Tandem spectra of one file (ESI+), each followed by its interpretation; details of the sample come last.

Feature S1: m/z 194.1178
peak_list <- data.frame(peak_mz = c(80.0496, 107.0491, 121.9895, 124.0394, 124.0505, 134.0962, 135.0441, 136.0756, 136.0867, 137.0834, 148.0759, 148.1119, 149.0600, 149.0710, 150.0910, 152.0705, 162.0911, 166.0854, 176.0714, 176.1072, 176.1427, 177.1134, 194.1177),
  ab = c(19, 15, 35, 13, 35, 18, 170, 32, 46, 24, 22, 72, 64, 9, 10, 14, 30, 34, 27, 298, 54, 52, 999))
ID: Likely formula C11H15NO2 ([M+H]+, ion C11H16NO2+). Retention 2.3 min.
Fragment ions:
80.0496: C5H6N+ (C6H10O2 lost)
107.0491: C7H7O+ (C4H9NO lost)
124.0394: C6H6NO2+ (C5H10 lost)
134.0962: C9H12N+ (C2H4O2 lost)
135.0441: C8H7O2+ (C3H9N lost)
136.0756: C8H10NO+ (C3H6O lost)
148.0759: C9H10NO+ (C2H6O lost)
148.1119: C10H14N+ (CH2O2 lost)
149.0600: C9H9O2+ (C2H7N lost)
152.0705: C8H10NO2+ (C3H6 lost)
162.0911: C10H12NO+ (CH4O lost)
176.1072: C11H14NO+ (H2O lost)
194.1177: C11H16NO2+ precursor

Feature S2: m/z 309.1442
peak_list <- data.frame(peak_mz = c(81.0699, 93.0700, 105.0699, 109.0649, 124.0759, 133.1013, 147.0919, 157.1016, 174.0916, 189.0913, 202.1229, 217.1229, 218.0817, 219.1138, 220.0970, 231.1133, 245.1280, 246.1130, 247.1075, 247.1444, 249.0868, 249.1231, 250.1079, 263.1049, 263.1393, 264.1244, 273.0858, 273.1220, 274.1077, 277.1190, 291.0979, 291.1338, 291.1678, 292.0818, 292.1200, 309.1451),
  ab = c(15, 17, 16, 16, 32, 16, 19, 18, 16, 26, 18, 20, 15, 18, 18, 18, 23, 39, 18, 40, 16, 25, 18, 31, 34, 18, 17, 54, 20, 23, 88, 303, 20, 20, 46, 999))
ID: The ion is C15H21N2O5+. Retention 2.3 min.
Fragment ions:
81.0699: C6H9+
93.0700: C7H9+
105.0699: C8H9+
109.0649: C7H9O+
124.0759: C7H10NO+ (C8H11NO4 lost)
133.1013: C10H13+ (C5H8N2O5 lost)
147.0919: C9H11N2+ (C6H10O5 lost)
157.1016: C12H13+ (C3H8N2O5 lost)
174.0916: C11H12NO+ (C4H9NO4 lost)
189.0913: C12H13O2+ (C3H8N2O3 lost)
202.1229: C13H16NO+ (C2H5NO4 lost)
217.1229: C14H17O2+ (CH4N2O3 lost)
218.0817: C12H12NO3+ (C3H9NO2 lost)
219.1138: C12H15N2O2+ (C3H6O3 lost)
220.0970: C12H14NO3+ (C3H7NO2 lost)
231.1133: C13H15N2O2+ (C2H6O3 lost)
245.1280: C14H17N2O2+ (CH2O2 + H2O lost)
246.1130: C14H16NO3+ (CH5NO2 lost)
247.1075: C13H15N2O3+ (C2H6O2 lost)
247.1444: C14H19N2O2+ (CH2O3 lost)
249.0868: C12H13N2O4+ (C3H8O lost)
249.1231: C13H17N2O3+ (C2H4O2 lost)
250.1079: C13H16NO4+ (C2H5NO lost)
263.1393: C14H19N2O3+ (CH2O2 lost)
264.1244: C14H18NO4+ (CH3NO lost)
274.1077: C15H16NO4+ (H2O + NH3 lost)
277.1190: C14H17N2O4+ (CH4O lost)
291.1338: C15H19N2O4+ (H2O lost)
309.1451: C15H21N2O5+ precursor

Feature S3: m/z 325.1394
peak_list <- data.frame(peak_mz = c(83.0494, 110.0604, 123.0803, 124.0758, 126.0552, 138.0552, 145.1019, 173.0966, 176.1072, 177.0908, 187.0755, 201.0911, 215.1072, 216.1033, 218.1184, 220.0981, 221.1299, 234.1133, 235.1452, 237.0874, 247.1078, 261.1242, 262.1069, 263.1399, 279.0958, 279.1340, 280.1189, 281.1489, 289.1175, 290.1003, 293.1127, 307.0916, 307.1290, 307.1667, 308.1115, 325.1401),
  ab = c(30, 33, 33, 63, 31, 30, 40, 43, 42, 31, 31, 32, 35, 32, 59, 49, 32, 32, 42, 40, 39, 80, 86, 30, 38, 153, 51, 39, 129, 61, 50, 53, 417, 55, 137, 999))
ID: The ion is C15H21N2O6+. Retention 2.4 min.
Fragment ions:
83.0494: C5H7O+
110.0604: C6H8NO+
123.0803: C8H11O+
124.0758: C7H10NO+
126.0552: C6H8NO2+ (C9H13NO4 lost)
138.0552: C7H8NO2+ (C8H13NO4 lost)
145.1019: C11H13+ (C4H8N2O6 lost)
173.0966: C12H13O+ (C3H8N2O5 lost)
176.1072: C11H14NO+ (C4H7NO5 lost)
177.0908: C11H13O2+ (C4H8N2O4 lost)
187.0755: C12H11O2+ (C3H10N2O4 lost)
201.0911: C13H13O2+ (C2H8N2O4 lost)
215.1072: C14H15O2+ (CH6N2O4 lost)
218.1184: C13H16NO2+ (C2H5NO4 lost)
220.0981: C12H14NO3+ (C3H7NO3 lost)
234.1133: C13H16NO3+ (C2H5NO3 lost)
235.1452: C13H19N2O2+ (C2H2O4 lost)
237.0874: C11H13N2O4+ (C4H8O2 lost)
247.1078: C13H15N2O3+ (C2H6O3 lost)
261.1242: C14H17N2O3+ (CH2O2 + H2O lost)
262.1069: C14H16NO4+ (CH5NO2 lost)
263.1399: C14H19N2O3+ (CH2O3 lost)
279.1340: C14H19N2O4+ (CH2O2 lost)
280.1189: C14H18NO5+ (CH3NO lost)
293.1127: C14H17N2O5+ (CH4O lost)
307.1290: C15H19N2O5+ (H2O lost)
325.1401: C15H21N2O6+ precursor

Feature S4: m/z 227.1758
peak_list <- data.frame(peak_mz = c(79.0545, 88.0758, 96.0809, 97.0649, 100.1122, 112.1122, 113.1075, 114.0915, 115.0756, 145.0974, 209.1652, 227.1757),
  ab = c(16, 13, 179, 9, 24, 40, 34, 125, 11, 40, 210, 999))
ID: The ion is C12H23N2O2+. Retention 2.5 min.
Fragment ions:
79.0545: C6H7+ (C6H16N2O2 lost)
88.0758: C4H10NO+ (C8H13NO lost)
96.0809: C6H10N+ (C6H13NO2 lost)
97.0649: C6H9O+ (C6H14N2O lost)
100.1122: C6H14N+ (C6H9NO2 lost)
112.1122: C7H14N+ (C5H9NO2 lost)
113.1075: C6H13N2+ (C6H10O2 lost)
114.0915: C6H12NO+ (C6H11NO lost)
115.0756: C6H11O2+ (C6H12N2 lost)
145.0974: C6H13N2O2+ (C6H10 lost)
209.1652: C12H21N2O+ (H2O lost)
227.1757: C12H23N2O2+ precursor

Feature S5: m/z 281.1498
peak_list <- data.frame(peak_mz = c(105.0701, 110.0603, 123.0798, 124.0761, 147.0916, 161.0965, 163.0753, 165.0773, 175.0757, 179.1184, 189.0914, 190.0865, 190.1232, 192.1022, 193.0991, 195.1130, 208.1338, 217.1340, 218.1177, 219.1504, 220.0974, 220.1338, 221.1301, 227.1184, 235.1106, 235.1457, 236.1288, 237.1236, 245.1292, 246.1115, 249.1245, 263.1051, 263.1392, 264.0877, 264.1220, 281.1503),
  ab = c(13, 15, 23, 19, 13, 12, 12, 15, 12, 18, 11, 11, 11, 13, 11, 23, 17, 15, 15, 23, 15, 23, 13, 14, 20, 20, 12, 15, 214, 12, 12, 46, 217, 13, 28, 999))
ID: The ion is C14H21N2O4+. Retention 2.5 min.
Ranked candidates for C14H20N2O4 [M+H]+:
NCCCC(NC(Cc1ccccc1)C(=O)O)C(=O)O: 0.15
2,5-bis(propylamino)terephthalic acid, CCCNc1cc(C(=O)O)c(NCCC)cc1C(=O)O: 0.09
none of these: 0.76
Fragment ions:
105.0701: C8H9+ (C6H12N2O4 lost)
110.0603: C6H8NO+ (C8H13NO3 lost)
123.0798: C8H11O+ (C6H10N2O3 lost)
124.0761: C7H10NO+ (C7H11NO3 lost)
147.0916: C9H11N2+ (C5H10O4 lost)
161.0965: C11H13O+ (C3H8N2O3 lost)
163.0753: C10H11O2+ (C4H10N2O2 lost)
175.0757: C11H11O2+ (C3H10N2O2 lost)
179.1184: C10H15N2O+ (C4H6O3 lost)
189.0914: C12H13O2+ (C2H8N2O2 lost)
190.0865: C11H12NO2+ (C3H9NO2 lost)
190.1232: C12H16NO+ (C2H5NO3 lost)
192.1022: C11H14NO2+ (C3H7NO2 lost)
195.1130: C10H15N2O2+ (C4H6O2 lost)
208.1338: C12H18NO2+ (C2H3NO2 lost)
217.1340: C13H17N2O+ (CH2O2 + H2O lost)
218.1177: C13H16NO2+ (CH5NO2 lost)
219.1504: C13H19N2O+ (CH2O3 lost)
220.0974: C12H14NO3+ (C2H7NO lost)
220.1338: C13H18NO2+ (CH3NO2 lost)
227.1184: C14H15N2O+ (3 H2O lost)
236.1288: C13H18NO3+ (CH3NO lost)
237.1236: C12H17N2O3+ (C2H4O lost)
245.1292: C14H17N2O2+ (2 H2O lost)
249.1245: C13H17N2O3+ (CH4O lost)
263.1392: C14H19N2O3+ (H2O lost)
281.1503: C14H21N2O4+ precursor

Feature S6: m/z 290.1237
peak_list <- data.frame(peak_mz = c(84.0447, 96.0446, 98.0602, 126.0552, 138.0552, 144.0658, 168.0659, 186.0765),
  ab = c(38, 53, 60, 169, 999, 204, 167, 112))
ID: The ion is C12H20NO7+. Class: Organooxygen compounds. Retention 2.6 min.
Fragment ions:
96.0446: C5H6NO+ (C7H14O6 lost)
98.0602: C5H8NO+ (C7H12O6 lost)
126.0552: C6H8NO2+ (C6H12O5 lost)
138.0552: C7H8NO2+ (C5H12O5 lost)
144.0658: C6H10NO3+ (C6H10O4 lost)
168.0659: C8H10NO3+ (C4H10O4 lost)
186.0765: C8H12NO4+ (C4H8O3 lost)

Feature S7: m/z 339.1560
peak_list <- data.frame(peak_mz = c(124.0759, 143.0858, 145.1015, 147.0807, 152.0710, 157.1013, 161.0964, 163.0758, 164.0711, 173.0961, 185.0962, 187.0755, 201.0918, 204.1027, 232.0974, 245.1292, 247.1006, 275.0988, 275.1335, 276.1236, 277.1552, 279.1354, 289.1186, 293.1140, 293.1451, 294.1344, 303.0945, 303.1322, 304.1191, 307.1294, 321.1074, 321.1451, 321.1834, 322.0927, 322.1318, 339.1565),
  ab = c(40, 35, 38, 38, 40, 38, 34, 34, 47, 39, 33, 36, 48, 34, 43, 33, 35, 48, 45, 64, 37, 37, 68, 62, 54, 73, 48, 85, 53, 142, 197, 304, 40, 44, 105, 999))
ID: The ion is C16H23N2O6+. Retention 2.6 min.
Ranked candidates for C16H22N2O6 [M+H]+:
Pyriferine b, C=C1CCC(OC)C(=O)C1=C(O)C1(C)NC(=O)CCC(N)C(=O)O1: 0.14
none of these: 0.86
Fragment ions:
124.0759: C7H10NO+
143.0858: C11H11+ (C5H12N2O6 lost)
145.1015: C11H13+ (C5H10N2O6 lost)
147.0807: C10H11O+ (C6H12N2O5 lost)
152.0710: C8H10NO2+ (C8H13NO4 lost)
157.1013: C12H13+ (C4H10N2O6 lost)
161.0964: C11H13O+ (C5H10N2O5 lost)
163.0758: C10H11O2+ (C6H12N2O4 lost)
164.0711: C9H10NO2+ (C7H13NO4 lost)
173.0961: C12H13O+ (C4H10N2O5 lost)
185.0962: C13H13O+ (C3H10N2O5 lost)
187.0755: C12H11O2+ (C4H12N2O4 lost)
201.0918: C13H13O2+ (C3H10N2O4 lost)
204.1027: C12H14NO2+ (C4H9NO4 lost)
232.0974: C13H14NO3+ (C3H9NO3 lost)
245.1292: C14H17N2O2+ (C2H6O4 lost)
276.1236: C15H18NO4+ (CH5NO2 lost)
277.1552: C15H21N2O3+ (CH2O3 lost)
289.1186: C15H17N2O4+ (CH6O2 lost)
293.1140: C14H17N2O5+ (C2H6O lost)
294.1344: C15H20NO5+ (CH3NO lost)
304.1191: C16H18NO5+ (H2O + NH3 lost)
307.1294: C15H19N2O5+ (CH4O lost)
321.1451: C16H21N2O5+ (H2O lost)
339.1565: C16H23N2O6+ precursor

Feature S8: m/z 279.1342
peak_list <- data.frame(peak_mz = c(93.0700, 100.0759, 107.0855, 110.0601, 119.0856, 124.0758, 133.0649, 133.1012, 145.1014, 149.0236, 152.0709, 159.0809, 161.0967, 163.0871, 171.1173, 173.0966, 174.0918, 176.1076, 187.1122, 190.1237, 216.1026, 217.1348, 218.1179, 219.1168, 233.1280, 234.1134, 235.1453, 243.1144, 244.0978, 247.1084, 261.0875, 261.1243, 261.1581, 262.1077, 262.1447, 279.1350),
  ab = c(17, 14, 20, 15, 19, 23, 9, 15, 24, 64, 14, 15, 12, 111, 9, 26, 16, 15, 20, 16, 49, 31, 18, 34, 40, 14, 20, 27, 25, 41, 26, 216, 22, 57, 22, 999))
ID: The ion is C14H19N2O4+. Retention 2.7 min.
Fragment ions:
93.0700: C7H9+ (C7H10N2O4 lost)
100.0759: C5H10NO+ (C9H9NO3 lost)
107.0855: C8H11+ (C6H8N2O4 lost)
110.0601: C6H8NO+ (C8H11NO3 lost)
119.0856: C9H11+ (C5H8N2O4 lost)
124.0758: C7H10NO+ (C7H9NO3 lost)
133.0649: C9H9O+ (C5H10N2O3 lost)
133.1012: C10H13+ (C4H6N2O4 lost)
145.1014: C11H13+ (C3H6N2O4 lost)
149.0236: C8H5O3+ (C6H14N2O lost)
152.0709: C8H10NO2+ (C6H9NO2 lost)
159.0809: C11H11O+ (C3H8N2O3 lost)
161.0967: C11H13O+ (C3H6N2O3 lost)
163.0871: C9H11N2O+ (C5H8O3 lost)
171.1173: C13H15+ (CH4N2O4 lost)
173.0966: C12H13O+ (C2H6N2O3 lost)
174.0918: C11H12NO+ (C3H7NO3 lost)
176.1076: C11H14NO+ (C3H5NO3 lost)
187.1122: C13H15O+ (CH4N2O3 lost)
190.1237: C12H16NO+ (C2H3NO3 lost)
216.1026: C13H14NO2+ (CH5NO2 lost)
217.1348: C13H17N2O+ (CH2O3 lost)
218.1179: C13H16NO2+ (CH3NO2 lost)
233.1280: C13H17N2O2+ (CH2O2 lost)
234.1134: C13H16NO3+ (CH3NO lost)
235.1453: C13H19N2O2+ (CO2 lost)
244.0978: C14H14NO3+ (H2O + NH3 lost)
247.1084: C13H15N2O3+ (CH4O lost)
261.1243: C14H17N2O3+ (H2O lost)
262.1077: C14H16NO4+ (NH3 lost)
279.1350: C14H19N2O4+ precursor

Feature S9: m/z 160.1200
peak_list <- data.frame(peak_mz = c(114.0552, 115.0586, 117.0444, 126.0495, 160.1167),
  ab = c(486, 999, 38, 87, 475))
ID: Unknown. Retention 2.8 min.

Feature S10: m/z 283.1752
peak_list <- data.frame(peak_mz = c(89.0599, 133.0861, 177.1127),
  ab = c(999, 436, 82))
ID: [M+H]+ of Hexaethylene glycol (C12H26O7); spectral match. C(COCCOCCO)OCCOCCOCCO. Compound class: Organic oxygen compounds > Organooxygen compounds. Retention 2.8 min.
Fragment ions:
89.0599: C4H9O2+ (C8H18O5 lost)
133.0861: C6H13O3+ (C6H14O4 lost)
177.1127: C8H17O4+ (C4H10O3 lost)

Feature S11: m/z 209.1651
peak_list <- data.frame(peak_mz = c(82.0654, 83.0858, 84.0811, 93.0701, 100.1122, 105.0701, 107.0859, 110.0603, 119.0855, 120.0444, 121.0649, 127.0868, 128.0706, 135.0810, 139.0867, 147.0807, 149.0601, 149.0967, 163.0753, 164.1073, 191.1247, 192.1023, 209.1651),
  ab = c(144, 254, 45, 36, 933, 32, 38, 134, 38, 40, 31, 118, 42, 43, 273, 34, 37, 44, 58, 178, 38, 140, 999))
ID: The ion is C12H21N2O+. Retention 2.9 min.
Fragment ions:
82.0654: C5H8N+ (C7H13NO lost)
83.0858: C6H11+ (C6H10N2O lost)
84.0811: C5H10N+ (C7H11NO lost)
100.1122: C6H14N+ (C6H7NO lost)
107.0859: C8H11+ (C4H10N2O lost)
110.0603: C6H8NO+ (C6H13N lost)
119.0855: C9H11+ (C3H10N2O lost)
127.0868: C6H11N2O+ (C6H10 lost)
135.0810: C9H11O+ (C3H10N2 lost)
139.0867: C7H11N2O+ (C5H10 lost)
149.0967: C10H13O+ (C2H8N2 lost)
164.1073: C10H14NO+ (C2H7N lost)
209.1651: C12H21N2O+ precursor

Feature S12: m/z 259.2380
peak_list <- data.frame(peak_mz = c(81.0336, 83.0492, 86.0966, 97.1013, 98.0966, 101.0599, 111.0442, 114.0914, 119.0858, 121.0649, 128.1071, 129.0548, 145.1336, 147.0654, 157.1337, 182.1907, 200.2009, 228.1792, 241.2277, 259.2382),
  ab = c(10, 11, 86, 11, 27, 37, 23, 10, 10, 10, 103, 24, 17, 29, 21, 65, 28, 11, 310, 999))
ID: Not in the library, but it fragments like a known compound (CC(=O)NCCCCCNC(C)CO) offset by +56.0626 = +C4H8. (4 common, 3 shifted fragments) Likely C14H30N2O2, observed as [M+H]+. The formula is firmer than the structure. Retention 2.9 min.
Fragment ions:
86.0966: C5H12N+ (C9H19NO2 lost)
128.1071: C7H14NO+ (C7H17NO lost)
145.1336: C7H17N2O+ (C7H14O lost)
182.1907: C12H24N+ (C2H7NO2 lost)
200.2009: C12H26NO+ (C2H5NO lost)
241.2277: C14H29N2O+ (H2O lost)
259.2382: C14H31N2O2+ precursor

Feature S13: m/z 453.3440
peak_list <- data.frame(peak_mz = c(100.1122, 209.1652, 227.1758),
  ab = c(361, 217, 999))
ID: The ion is C24H45N4O4+. Retention 2.9 min.
Fragment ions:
100.1122: C6H14N+
209.1652: C12H21N2O+
227.1758: C12H23N2O2+

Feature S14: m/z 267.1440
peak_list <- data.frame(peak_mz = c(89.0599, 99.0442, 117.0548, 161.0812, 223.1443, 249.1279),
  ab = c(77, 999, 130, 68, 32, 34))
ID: Likely formula C11H22O7 ([M+H]+, ion C11H23O7+). Retention 2.9 min.
Fragment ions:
89.0599: C4H9O2+ (C7H14O5 lost)
99.0442: C5H7O2+ (C6H16O5 lost)
117.0548: C5H9O3+ (C6H14O4 lost)
161.0812: C7H13O4+ (C4H10O3 lost)

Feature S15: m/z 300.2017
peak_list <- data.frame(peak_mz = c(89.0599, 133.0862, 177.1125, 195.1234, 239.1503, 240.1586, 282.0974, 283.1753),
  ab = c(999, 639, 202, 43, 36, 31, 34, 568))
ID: Hexaethylene glycol, OCCOCCOCCOCCOCCOCCO; C12H26O7, [M+NH4]+. No standard was run. Class: Organooxygen compounds. Retention 2.9 min.
Ranked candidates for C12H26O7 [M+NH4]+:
Hexaethylene glycol, OCCOCCOCCOCCOCCOCCO: 0.95
none of these: 0.05
Fragment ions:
89.0599: C4H9O2+
133.0862: C6H13O3+ (C6H17NO4 lost)
195.1234: C8H19O5+ (C4H11NO2 lost)
283.1753: C12H27O7+ (NH3 lost)

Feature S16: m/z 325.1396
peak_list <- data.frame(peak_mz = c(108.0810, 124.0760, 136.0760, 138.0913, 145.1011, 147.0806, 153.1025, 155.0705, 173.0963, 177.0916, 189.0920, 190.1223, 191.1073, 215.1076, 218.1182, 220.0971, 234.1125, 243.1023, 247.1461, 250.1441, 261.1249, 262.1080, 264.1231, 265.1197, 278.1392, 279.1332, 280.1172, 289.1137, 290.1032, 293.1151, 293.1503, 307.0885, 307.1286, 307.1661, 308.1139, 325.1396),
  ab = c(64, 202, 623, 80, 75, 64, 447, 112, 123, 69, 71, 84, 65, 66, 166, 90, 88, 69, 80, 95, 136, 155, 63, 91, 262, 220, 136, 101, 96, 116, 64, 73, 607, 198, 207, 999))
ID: The ion is C15H21N2O6+. Retention 3.0 min.
Fragment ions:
108.0810: C7H10N+
124.0760: C7H10NO+
136.0760: C8H10NO+ (C7H11NO5 lost)
138.0913: C8H12NO+ (C7H9NO5 lost)
145.1011: C11H13+ (C4H8N2O6 lost)
147.0806: C10H11O+ (C5H10N2O5 lost)
153.1025: C8H13N2O+ (C7H8O5 lost)
155.0705: C8H11O3+ (C7H10N2O3 lost)
173.0963: C12H13O+ (C3H8N2O5 lost)
177.0916: C11H13O2+ (C4H8N2O4 lost)
189.0920: C12H13O2+ (C3H8N2O4 lost)
190.1223: C12H16NO+ (C3H5NO5 lost)
191.1073: C12H15O2+ (C3H6N2O4 lost)
215.1076: C14H15O2+ (CH6N2O4 lost)
218.1182: C13H16NO2+ (C2H5NO4 lost)
220.0971: C12H14NO3+ (C3H7NO3 lost)
234.1125: C13H16NO3+ (C2H5NO3 lost)
250.1441: C14H20NO3+ (CHNO3 lost)
262.1080: C14H16NO4+ (CH5NO2 lost)
264.1231: C14H18NO4+ (CH3NO2 lost)
265.1197: C13H17N2O4+ (C2H4O2 lost)
290.1032: C15H16NO5+ (H2O + NH3 lost)
307.1286: C15H19N2O5+ (H2O lost)
308.1139: C15H18NO6+ (NH3 lost)
325.1396: C15H21N2O6+ precursor

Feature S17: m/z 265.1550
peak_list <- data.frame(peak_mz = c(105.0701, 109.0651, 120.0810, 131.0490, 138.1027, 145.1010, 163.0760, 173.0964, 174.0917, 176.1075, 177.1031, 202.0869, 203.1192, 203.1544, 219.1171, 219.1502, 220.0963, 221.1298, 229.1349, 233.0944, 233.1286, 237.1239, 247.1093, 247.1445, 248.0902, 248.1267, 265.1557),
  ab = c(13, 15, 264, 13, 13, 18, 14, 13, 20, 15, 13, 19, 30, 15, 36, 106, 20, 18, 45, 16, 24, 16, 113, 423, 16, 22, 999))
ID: Likely formula C14H20N2O3 ([M+H]+, ion C14H21N2O3+). Class: Carboxylic acids and derivatives. Retention 3.0 min.
Fragment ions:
120.0810: C8H10N+ (C6H11NO3 lost)
145.1010: C11H13+ (C3H8N2O3 lost)
174.0917: C11H12NO+ (C3H9NO2 lost)
202.0869: C12H12NO2+ (C2H9NO lost)
203.1192: C12H15N2O+ (C2H6O2 lost)
219.1502: C13H19N2O+ (CH2O2 lost)
220.0963: C12H14NO3+ (C2H7N lost)
229.1349: C14H17N2O+ (2 H2O lost)
233.1286: C13H17N2O2+ (CH4O lost)
247.1445: C14H19N2O2+ (H2O lost)
265.1557: C14H21N2O3+ precursor

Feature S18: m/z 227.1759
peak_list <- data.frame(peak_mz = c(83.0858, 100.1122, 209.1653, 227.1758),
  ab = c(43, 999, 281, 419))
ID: The ion is C12H23N2O2+. Retention 3.0 min.
Fragment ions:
83.0858: C6H11+ (C6H12N2O2 lost)
100.1122: C6H14N+ (C6H9NO2 lost)
209.1653: C12H21N2O+ (H2O lost)
227.1758: C12H23N2O2+ precursor

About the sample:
Source given for the study: environmental samples
MS platform: Q Exactive
Material: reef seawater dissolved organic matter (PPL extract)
Extract: solid-phase extraction (PPL)
Setting: coral reef, Moorea
Data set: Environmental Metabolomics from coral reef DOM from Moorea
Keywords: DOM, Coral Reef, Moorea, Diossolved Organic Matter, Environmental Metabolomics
